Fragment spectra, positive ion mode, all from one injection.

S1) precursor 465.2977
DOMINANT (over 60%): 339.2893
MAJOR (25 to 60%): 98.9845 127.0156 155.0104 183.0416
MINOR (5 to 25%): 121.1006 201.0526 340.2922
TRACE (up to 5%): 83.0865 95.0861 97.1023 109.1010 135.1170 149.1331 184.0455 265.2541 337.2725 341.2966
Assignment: Ion C23H46O7P+, likely [M+H]+ of C23H45O7P; structure open. Likely class: Glycerophospholipids. (p = 0.97). RT = 485 s.
Chance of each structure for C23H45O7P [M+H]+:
CCCCCCCCC=CCCCCCCCC(=O)OCC(O)COP(=O)(O)OCC (0.48)
CCCCCCCCC=CCCCCCCCC(=O)OCC(O)COP(=O)(OC)OC (0.19)
none of these (0.33)
Peak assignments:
339.2893 C21H39O3+ loss of C2H7O4P
337.2725 C21H37O3+ loss of C2H9O4P
201.0526 C5H14O6P+
183.0416 C5H12O5P+
155.0104 C3H8O5P+
127.0156 C2H8O4P+
121.1006 C9H13+
109.1010 C8H13+
98.9845 H4O4P+
95.0861 C7H11+

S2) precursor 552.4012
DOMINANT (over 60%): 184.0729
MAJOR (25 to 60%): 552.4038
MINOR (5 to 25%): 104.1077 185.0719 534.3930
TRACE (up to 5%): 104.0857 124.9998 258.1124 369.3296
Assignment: Fragments are those of a lysophosphatidylcholine. Mass fits LPC 20:0, C28H58NO7P, as [M+H]+. Branching and the place of the chain on the backbone are not determined. RT = 500 s.
Peak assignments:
552.4038 precursor
534.3930 C28H57NO6P+ loss of H2O
184.0729 C5H15NO4P+
104.1077 C5H14NO+

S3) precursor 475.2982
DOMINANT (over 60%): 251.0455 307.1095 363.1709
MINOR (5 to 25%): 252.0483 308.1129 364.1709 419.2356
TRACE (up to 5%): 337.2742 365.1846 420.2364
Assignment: Ion C28H44O4P+, likely [M+H]+ of C28H43O4P; structure open. Likely class: Organic phosphoric acids and derivatives. (p = 0.90). RT = 503 s.
Chance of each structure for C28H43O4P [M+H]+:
bis(2,4-ditert-butylphenyl) hydrogen phosphate, CC(C)(C)c1ccc(OP(=O)(O)Oc2ccc(C(C)(C)C)cc2C(C)(C)C)c(C(C)(C)C)c1 (0.30)
bis(2,6-ditert-butylphenyl) hydrogen phosphate, CC(C)(C)c1cccc(C(C)(C)C)c1OP(=O)(O)Oc1c(C(C)(C)C)cccc1C(C)(C)C (0.07)
CC(C)(C)CC(C)(C)c1ccc(OP(=O)(O)Oc2ccc(C(C)(C)CC(C)(C)C)cc2)cc1 (0.04)
bis(3,5-ditert-butylphenyl) hydrogen phosphate, CC(C)(C)c1cc(OP(=O)(O)Oc2cc(C(C)(C)C)cc(C(C)(C)C)c2)cc(C(C)(C)C)c1 (0.03)
none of these (0.56)
Peak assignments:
419.2356 C24H36O4P+ loss of C4H8
363.1709 C20H28O4P+ loss of C8H16
307.1095 C16H20O4P+ loss of C12H24
251.0455 C12H12O4P+

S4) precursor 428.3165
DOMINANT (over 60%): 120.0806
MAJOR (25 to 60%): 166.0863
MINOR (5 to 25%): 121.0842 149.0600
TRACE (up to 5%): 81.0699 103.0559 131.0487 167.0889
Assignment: [M+H]+ of FA 18:2 amide of phenylalanine, C27H41NO3; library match, given at the level the spectrum supports. (N-acyl amide). RT = 515 s.
Peak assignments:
166.0863 C9H12NO2+
149.0600 C9H9O2+
131.0487 C9H7O+
120.0806 C8H10N+
81.0699 C6H9+

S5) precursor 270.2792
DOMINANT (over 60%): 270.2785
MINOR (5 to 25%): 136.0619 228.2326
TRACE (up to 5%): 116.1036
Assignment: The ion is C17H36NO+. (p = 0.99). RT = 516 s.
Chance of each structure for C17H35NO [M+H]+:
N-(propan-2-yl)tetradecanamide, CCCCCCCCCCCCCC(=O)NC(C)C (0.33)
Capsi-amide, CC(=O)NCCCCCCCCCCCCC(C)C (0.13)
N-propyltetradecanamide, CCCCCCCCCCCCCC(=O)NCCC (0.07)
12-methyl-N-propan-2-yltridecanamide, CC(C)CCCCCCCCCCC(=O)NC(C)C (0.05)
none of these (0.42)
Peak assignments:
270.2785 precursor
228.2326 C14H30NO+ loss of C3H6

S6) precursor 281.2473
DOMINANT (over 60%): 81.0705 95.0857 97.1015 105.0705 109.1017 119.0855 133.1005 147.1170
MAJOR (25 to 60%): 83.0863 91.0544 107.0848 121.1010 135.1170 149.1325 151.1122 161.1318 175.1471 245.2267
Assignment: The ion is C18H33O2+. Likely class: Fatty Acyls. (p = 1.00). RT = 516 s.
Peak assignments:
245.2267 C18H29+ loss of 2 H2O
151.1122 C10H15O+ loss of C8H18O
149.1325 C11H17+ loss of C7H16O2
147.1170 C11H15+ loss of C7H18O2
135.1170 C10H15+ loss of C8H18O2
133.1005 C10H13+ loss of C8H20O2
121.1010 C9H13+ loss of C9H20O2
119.0855 C9H11+ loss of C9H22O2
109.1017 C8H13+ loss of C10H20O2
107.0848 C8H11+ loss of C10H22O2
105.0705 C8H9+ loss of C10H24O2
97.1015 C7H13+ loss of C11H20O2
95.0857 C7H11+ loss of C11H22O2
91.0544 C7H7+ loss of C11H26O2
83.0863 C6H11+ loss of C12H22O2
81.0705 C6H9+

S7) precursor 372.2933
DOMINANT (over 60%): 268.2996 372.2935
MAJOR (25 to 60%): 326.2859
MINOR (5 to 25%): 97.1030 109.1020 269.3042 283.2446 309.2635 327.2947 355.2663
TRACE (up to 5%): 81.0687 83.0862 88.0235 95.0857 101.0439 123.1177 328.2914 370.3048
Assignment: Ion C21H42NO2S+, likely [M+H]+ of C21H41NO2S; structure open. Likely class: Carboxylic acids and derivatives. (p = 0.95). RT = 520 s.
Chance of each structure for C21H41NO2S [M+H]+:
CCCCCCCCCCCCCCCCCC1NC(C(=O)O)CS1 (in silico) (0.22)
none of these (0.78)
Peak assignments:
372.2935 precursor
355.2663 C21H39O2S+ loss of NH3
326.2859 C20H40NS+ loss of CH2O2
283.2446 C18H35S+ loss of C3H7NO2
268.2996 C18H38N+ loss of C3H4O2S
109.1020 C8H13+
83.0862 C6H11+

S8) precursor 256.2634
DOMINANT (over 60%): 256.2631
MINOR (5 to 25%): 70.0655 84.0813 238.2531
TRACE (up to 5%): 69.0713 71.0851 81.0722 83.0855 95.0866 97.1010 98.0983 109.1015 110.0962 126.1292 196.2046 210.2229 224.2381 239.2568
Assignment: Ion C16H34NO+, likely [M+H]+ of C16H33NO; structure open. (p = 0.97). RT = 552 s.
Peak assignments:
256.2631 precursor
238.2531 C16H32N+ loss of H2O
224.2381 C15H30N+ loss of CH4O
110.0962 C7H12N+ loss of C9H22O
109.1015 C8H13+ loss of C8H21NO
97.1010 C7H13+ loss of C9H21NO
84.0813 C5H10N+ loss of C11H24O
83.0855 C6H11+ loss of C10H23NO
71.0851 C5H11+ loss of C11H23NO
70.0655 C4H8N+ loss of C12H26O

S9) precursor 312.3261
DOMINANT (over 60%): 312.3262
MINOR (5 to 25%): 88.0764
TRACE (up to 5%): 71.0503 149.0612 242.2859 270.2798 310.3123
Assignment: Ion C20H42NO+, likely [M+H]+ of C20H41NO; structure open. (p = 0.98). RT = 565 s.
Chance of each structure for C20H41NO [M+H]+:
N-hexadecylbutanamide, CCCCCCCCCCCCCCCCNC(=O)CCC (0.15)
N-hexadecyl-2-methylpropanamide, CCCCCCCCCCCCCCCCNC(=O)C(C)C (0.06)
4-hexadecylmorpholine, CCCCCCCCCCCCCCCCN1CCOCC1 (0.04)
none of these (0.75)
Peak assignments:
312.3262 precursor
270.2798 C17H36NO+ loss of C3H6
88.0764 C4H10NO+

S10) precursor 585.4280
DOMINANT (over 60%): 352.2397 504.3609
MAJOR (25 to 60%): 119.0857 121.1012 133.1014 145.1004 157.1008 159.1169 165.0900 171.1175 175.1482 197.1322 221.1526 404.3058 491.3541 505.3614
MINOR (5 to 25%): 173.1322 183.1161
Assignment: Best ion formula, uncertain: C40H57O3+. (p = 0.55). RT = 565 s.
Chance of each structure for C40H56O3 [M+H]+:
Antheraxanthin, CC(C=CC=C(C)C=CC1=C(C)CC(O)CC1(C)C)=CC=CC=C(C)C=CC=C(C)C=CC12OC1(C)CC(O)CC2(C)C (0.14)
capsanthin, CC(C=CC=C(C)C=CC(=O)C1(C)CC(O)CC1(C)C)=CC=CC=C(C)C=CC=C(C)C=CC1=C(C)CC(O)CC1(C)C (0.08)
Flavoxanthin, CC(C=CC=C(C)C=CC1C(C)=CC(O)CC1(C)C)=CC=CC=C(C)C=CC=C(C)C1C=C2C(C)(C)CC(O)CC2(C)O1 (0.04)
none of these (0.74)
Peak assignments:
504.3609 C34H48O3+•
491.3541 C33H47O3+ loss of C7H10
404.3058 C29H40O+•
352.2397 C24H32O2+•
221.1526 C14H21O2+
197.1322 C15H17+
183.1161 C14H15+
175.1482 C13H19+
173.1322 C13H17+
171.1175 C13H15+
159.1169 C12H15+
157.1008 C12H13+
145.1004 C11H13+
133.1014 C10H13+
121.1012 C9H13+
119.0857 C9H11+

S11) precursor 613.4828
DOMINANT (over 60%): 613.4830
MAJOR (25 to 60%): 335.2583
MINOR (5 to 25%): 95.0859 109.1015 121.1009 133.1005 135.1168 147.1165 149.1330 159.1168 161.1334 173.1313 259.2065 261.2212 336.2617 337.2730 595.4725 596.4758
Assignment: The ion is C39H65O5+. Likely class: Glycerolipids. (p = 1.00). RT = 578 s.
Peak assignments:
613.4830 precursor
595.4725 C39H63O4+ loss of H2O
337.2730 C21H37O3+
335.2583 C21H35O3+
261.2212 C18H29O+
259.2065 C18H27O+
161.1334 C12H17+
159.1168 C12H15+
149.1330 C11H17+
147.1165 C11H15+
135.1168 C10H15+
133.1005 C10H13+
121.1009 C9H13+
109.1015 C8H13+
95.0859 C7H11+

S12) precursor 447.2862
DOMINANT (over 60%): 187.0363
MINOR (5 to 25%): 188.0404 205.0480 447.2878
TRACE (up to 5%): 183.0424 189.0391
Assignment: Ion C28H40NaO3+, likely [M+Na]+ of C28H40O3; structure open. (p = 0.91). RT = 581 s.
Peak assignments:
447.2878 precursor
187.0363 C9H8NaO3+

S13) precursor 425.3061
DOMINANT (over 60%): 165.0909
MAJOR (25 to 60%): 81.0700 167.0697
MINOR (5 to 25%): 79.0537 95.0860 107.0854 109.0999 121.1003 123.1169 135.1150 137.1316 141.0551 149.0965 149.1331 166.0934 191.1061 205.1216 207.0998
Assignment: The ion is C28H41O3+. (p = 0.97). RT = 583 s.
Peak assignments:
205.1216 C13H17O2+
191.1061 C12H15O2+
167.0697 C9H11O3+
165.0909 C10H13O2+
149.1331 C11H17+
149.0965 C10H13O+
141.0551 C7H9O3+
137.1316 C10H17+
123.1169 C9H15+
121.1003 C9H13+
107.0854 C8H11+
95.0860 C7H11+
81.0700 C6H9+
79.0537 C6H7+

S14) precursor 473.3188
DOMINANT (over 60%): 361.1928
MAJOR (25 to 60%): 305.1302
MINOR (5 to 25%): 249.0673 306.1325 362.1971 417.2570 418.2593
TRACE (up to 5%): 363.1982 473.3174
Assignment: Ion C29H46O3P+, likely [M+H]+ of C29H45O3P; structure open. Likely class: Benzene and substituted derivatives. (p = 0.94). RT = 588 s.
Chance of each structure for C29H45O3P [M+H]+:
CC(C)(C)c1ccc(OP(C)(=O)Oc2ccc(C(C)(C)C)cc2C(C)(C)C)c(C(C)(C)C)c1 (0.25)
bis(2,4-ditert-butylphenyl) methyl phosphite, COP(Oc1ccc(C(C)(C)C)cc1C(C)(C)C)Oc1ccc(C(C)(C)C)cc1C(C)(C)C (0.14)
Cc1cc(C(C)(C)C)c(OP(O)Oc2ccc(C(C)(C)C)cc2C(C)(C)C)c(C(C)(C)C)c1 (0.11)
none of these (0.50)
Peak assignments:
473.3174 precursor
417.2570 C25H38O3P+ loss of C4H8
361.1928 C21H30O3P+ loss of C8H16
305.1302 C17H22O3P+ loss of C12H24
249.0673 C13H14O3P+

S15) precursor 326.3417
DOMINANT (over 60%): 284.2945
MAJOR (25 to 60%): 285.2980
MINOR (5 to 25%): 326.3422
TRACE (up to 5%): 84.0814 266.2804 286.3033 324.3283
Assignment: Ion C21H44NO+, likely [M+H]+ of C21H43NO; structure open. Likely class: Fatty Acyls. (p = 0.97). RT = 591 s.
Chance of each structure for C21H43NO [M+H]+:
N-propan-2-yloctadecanamide, CCCCCCCCCCCCCCCCCC(=O)NC(C)C (0.33)
16-methyl-N-propan-2-ylheptadecanamide, CC(C)CCCCCCCCCCCCCCC(=O)NC(C)C (0.03)
none of these (0.64)
Peak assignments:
326.3422 precursor
284.2945 C18H38NO+ loss of C3H6

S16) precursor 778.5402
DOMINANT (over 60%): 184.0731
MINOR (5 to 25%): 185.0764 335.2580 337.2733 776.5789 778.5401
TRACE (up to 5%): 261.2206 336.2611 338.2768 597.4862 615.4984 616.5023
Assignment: PC 36:6, C44H76NO8P, [M+H]+; phosphatidylcholine by its class-specific fragments. RT = 595 s.
Peak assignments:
778.5401 precursor
615.4984 C39H67O5+ loss of C5H10NO3P
337.2733 C21H37O3+
335.2580 C21H35O3+
184.0731 C5H15NO4P+

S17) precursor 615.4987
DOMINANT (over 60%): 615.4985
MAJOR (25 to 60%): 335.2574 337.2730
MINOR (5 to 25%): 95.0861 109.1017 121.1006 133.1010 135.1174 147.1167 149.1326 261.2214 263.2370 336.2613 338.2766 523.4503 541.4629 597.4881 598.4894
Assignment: Best ion formula, uncertain: C39H67O5+. RT = 596 s.
Peak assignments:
615.4985 precursor
597.4881 C39H65O4+ loss of H2O
541.4629 C36H61O3+ loss of C3H6O2
523.4503 C36H59O2+ loss of C3H8O3
337.2730 C21H37O3+
335.2574 C21H35O3+
263.2370 C18H31O+
261.2214 C18H29O+
149.1326 C11H17+
147.1167 C11H15+
135.1174 C10H15+
133.1010 C10H13+
121.1006 C9H13+
109.1017 C8H13+
95.0861 C7H11+

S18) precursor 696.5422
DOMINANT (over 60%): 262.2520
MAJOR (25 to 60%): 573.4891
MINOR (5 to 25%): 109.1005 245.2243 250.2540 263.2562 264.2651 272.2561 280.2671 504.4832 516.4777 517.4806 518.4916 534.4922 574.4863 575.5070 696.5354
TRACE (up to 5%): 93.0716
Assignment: Ion C40H74NO8+, likely [M+H]+ of C40H73NO8; structure open. (p = 0.94). RT = 602 s.
Peak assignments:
696.5354 precursor
574.4863 C36H64NO4+ loss of C4H10O4
573.4891 C37H65O4+ loss of C3H9NO4
518.4916 C34H64NO2+ loss of C6H10O6
517.4806 C31H65O5+ loss of C9H9NO3
516.4777 C34H62NO2+ loss of C6H12O6
262.2520 C18H32N+
250.2540 C17H32N+
109.1005 C8H13+

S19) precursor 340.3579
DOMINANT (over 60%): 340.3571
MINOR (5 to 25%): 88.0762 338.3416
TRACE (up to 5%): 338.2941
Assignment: The ion is C22H46NO+. (p = 0.93). RT = 603 s.
Chance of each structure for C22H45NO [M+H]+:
Docosanamide, CCCCCCCCCCCCCCCCCCCCCC(N)=O (0.12)
4-octadecylmorpholine, CCCCCCCCCCCCCCCCCCN1CCOCC1 (0.05)
4-(16-methylheptadecyl)morpholine, CC(C)CCCCCCCCCCCCCCCN1CCOCC1 (0.03)
none of these (0.80)
Peak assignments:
340.3571 precursor
88.0762 C4H10NO+

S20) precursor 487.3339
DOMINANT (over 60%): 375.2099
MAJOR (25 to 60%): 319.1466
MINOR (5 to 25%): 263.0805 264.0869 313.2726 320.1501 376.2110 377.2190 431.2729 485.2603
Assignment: Ion C30H48O3P+, likely [M+H]+ of C30H47O3P; structure open. Likely class: Benzene and substituted derivatives. (p = 0.96). RT = 603 s.
Chance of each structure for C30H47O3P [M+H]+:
CCP(=O)(Oc1ccc(C(C)(C)C)cc1C(C)(C)C)Oc1ccc(C(C)(C)C)cc1C(C)(C)C (in silico) (0.08)
bis(2,4-ditert-butyl-6-methylphenyl) hydrogen phosphite, Cc1cc(C(C)(C)C)cc(C(C)(C)C)c1OP(O)Oc1c(C)cc(C(C)(C)C)cc1C(C)(C)C (0.06)
bis(2,4-ditert-butylphenyl) ethyl phosphite, CCOP(Oc1ccc(C(C)(C)C)cc1C(C)(C)C)Oc1ccc(C(C)(C)C)cc1C(C)(C)C (0.04)
bis(2,6-ditert-butyl-4-methylphenyl) hydrogen phosphite, Cc1cc(C(C)(C)C)c(OP(O)Oc2c(C(C)(C)C)cc(C)cc2C(C)(C)C)c(C(C)(C)C)c1 (0.04)
none of these (0.78)
Peak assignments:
431.2729 C26H40O3P+ loss of C4H8
375.2099 C22H32O3P+ loss of C8H16
319.1466 C18H24O3P+ loss of C12H24

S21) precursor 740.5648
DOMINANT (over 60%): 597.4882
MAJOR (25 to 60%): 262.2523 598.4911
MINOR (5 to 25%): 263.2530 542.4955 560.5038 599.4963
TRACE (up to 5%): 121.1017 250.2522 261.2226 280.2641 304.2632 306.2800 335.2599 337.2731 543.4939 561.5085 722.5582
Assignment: Ion C42H78NO9+, likely [M+H]+ of C42H77NO9; structure open. Likely class: Sphingolipids. (p = 0.97). RT = 605 s.
Peak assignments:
597.4882 C39H65O4+ loss of C3H13NO5
560.5038 C36H66NO3+ loss of C6H12O6
543.4939 C40H63+ loss of C2H15NO9
542.4955 C36H64NO2+ loss of C6H14O7
280.2641 C18H34NO+
262.2523 C18H32N+

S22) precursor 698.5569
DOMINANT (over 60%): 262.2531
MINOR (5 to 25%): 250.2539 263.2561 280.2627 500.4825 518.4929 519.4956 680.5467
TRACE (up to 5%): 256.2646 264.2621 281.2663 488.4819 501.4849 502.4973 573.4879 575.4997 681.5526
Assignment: Ion C40H76NO8+, likely [M+H]+ of C40H75NO8; structure open. Likely class: Sphingolipids. (p = 0.99). RT = 609 s.
Peak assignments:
680.5467 C40H74NO7+ loss of H2O
518.4929 C34H64NO2+ loss of C6H12O6
500.4825 C34H62NO+ loss of C6H14O7
280.2627 C18H34NO+
262.2531 C18H32N+
250.2539 C17H32N+

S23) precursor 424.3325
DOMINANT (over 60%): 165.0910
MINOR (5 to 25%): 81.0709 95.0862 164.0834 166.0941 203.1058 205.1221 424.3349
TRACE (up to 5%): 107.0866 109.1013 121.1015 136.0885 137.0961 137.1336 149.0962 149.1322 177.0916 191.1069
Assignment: Formula only (level 4): ion C29H44O2+; adduct uncertain. RT = 609 s.
Peak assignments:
424.3349 precursor
205.1221 C13H17O2+
203.1058 C13H15O2+
165.0910 C10H13O2+
164.0834 C10H12O2+•
137.0961 C9H13O+
109.1013 C8H13+
95.0862 C7H11+

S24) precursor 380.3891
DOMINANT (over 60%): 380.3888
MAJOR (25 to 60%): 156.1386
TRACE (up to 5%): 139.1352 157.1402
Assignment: The ion is C25H50NO+. (p = 0.96). RT = 624 s.
Peak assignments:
380.3888 precursor
156.1386 C9H18NO+

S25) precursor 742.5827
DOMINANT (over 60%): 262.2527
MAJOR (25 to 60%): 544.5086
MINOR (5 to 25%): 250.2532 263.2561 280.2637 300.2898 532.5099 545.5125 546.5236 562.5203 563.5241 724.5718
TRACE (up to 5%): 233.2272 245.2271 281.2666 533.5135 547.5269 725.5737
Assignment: Ion C42H80NO9+, likely [M+H]+ of C42H79NO9; structure open. Likely class: Sphingolipids. (p = 1.00). RT = 632 s.
Peak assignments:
724.5718 C42H78NO8+ loss of H2O
562.5203 C36H68NO3+ loss of C6H12O6
546.5236 C36H68NO2+ loss of C6H12O7
544.5086 C36H66NO2+ loss of C6H14O7
532.5099 C35H66NO2+
300.2898 C18H38NO2+
280.2637 C18H34NO+
262.2527 C18H32N+
250.2532 C17H32N+
245.2271 C18H29+
233.2272 C17H29+

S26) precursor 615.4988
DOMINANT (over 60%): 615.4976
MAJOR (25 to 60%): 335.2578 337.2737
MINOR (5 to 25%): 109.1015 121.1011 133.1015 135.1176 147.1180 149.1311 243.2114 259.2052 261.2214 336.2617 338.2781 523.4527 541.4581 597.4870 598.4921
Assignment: Best ion formula, uncertain: C39H67O5+. RT = 633 s.
Peak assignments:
615.4976 precursor
597.4870 C39H65O4+ loss of H2O
523.4527 C36H59O2+ loss of C3H8O3
337.2737 C21H37O3+
335.2578 C21H35O3+
261.2214 C18H29O+
259.2052 C18H27O+
243.2114 C18H27+
135.1176 C10H15+
133.1015 C10H13+
121.1011 C9H13+
109.1015 C8H13+

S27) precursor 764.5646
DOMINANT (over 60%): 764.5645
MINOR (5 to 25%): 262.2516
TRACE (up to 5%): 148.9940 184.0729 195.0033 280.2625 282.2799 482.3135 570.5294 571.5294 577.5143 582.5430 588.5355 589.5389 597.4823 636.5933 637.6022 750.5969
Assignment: [M+Na]+ of HexCer 36:2;O3, C42H79NO9. This ion alone may not settle the call. (p = 0.91). RT = 635 s.
Peak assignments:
764.5645 precursor
597.4823 C37H66NaO4+ loss of C5H13NO5
582.5430 C36H72NO4+ loss of C6H7NaO5
577.5143 C35H70NaO4+ loss of C7H9NO5
571.5294 C35H71O5+ loss of C7H8NNaO4
482.3135 C26H44NO7+
282.2799 C18H36NO+

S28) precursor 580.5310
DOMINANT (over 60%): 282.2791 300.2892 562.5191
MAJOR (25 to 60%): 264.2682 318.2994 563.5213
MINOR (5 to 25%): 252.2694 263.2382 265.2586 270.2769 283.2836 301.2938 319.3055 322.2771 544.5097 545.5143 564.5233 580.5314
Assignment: Ion C36H70NO4+, likely [M+H]+ of C36H69NO4; structure open. (p = 0.99). RT = 639 s.
Peak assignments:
562.5191 C36H68NO3+ loss of H2O
544.5097 C36H66NO2+ loss of 2 H2O
318.2994 C18H40NO3+
300.2892 C18H38NO2+
282.2791 C18H36NO+
264.2682 C18H34N+
263.2382 C18H31O+
252.2694 C17H34N+

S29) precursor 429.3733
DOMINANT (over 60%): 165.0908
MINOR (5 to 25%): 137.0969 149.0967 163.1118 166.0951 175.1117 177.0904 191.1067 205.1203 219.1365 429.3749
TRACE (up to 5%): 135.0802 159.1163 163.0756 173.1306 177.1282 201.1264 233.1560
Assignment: The ion is C29H49O2+. (p = 0.99). RT = 646 s.
Chance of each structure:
Cc1c(C)c2c(c(C)c1O)C=CC(C)(CCCC(C)CCCC(C)CCCC(C)C)O2 as [M+H]+ (0.12)
Tocopherylquinone, CC1=C(C)C(=O)C(CCC(C)(O)CCCC(C)CCCC(C)CCCC(C)C)=C(C)C1=O as [M+H-H2O]+ (0.09)
Cc1c(C)c2c(c(C)c1O)CCC(C)(CCCC(C)CCCC(C)CCCC(C)(C)O)O2 as [M+H-H2O]+ (0.04)
13-hydroxy-alpha-tocopherol, Cc1c(C)c2c(c(C)c1O)CCC(C)(CCCC(C)CCCC(C)CCCC(C)CO)O2 as [M+H-H2O]+ (0.03)
none of these (0.72)
Peak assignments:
429.3749 precursor
191.1067 C12H15O2+
177.0904 C11H13O2+
175.1117 C12H15O+
165.0908 C10H13O2+
163.1118 C11H15O+
163.0756 C10H11O2+
149.0967 C10H13O+
137.0969 C9H13O+

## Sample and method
Source given for the study: food metagenome
Mass spectrometer: maXis
Method: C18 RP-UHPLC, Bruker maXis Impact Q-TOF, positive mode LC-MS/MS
Material: food and beverage
Extract: ethanol
Study: Global Foodomics dataset 3500
Accession: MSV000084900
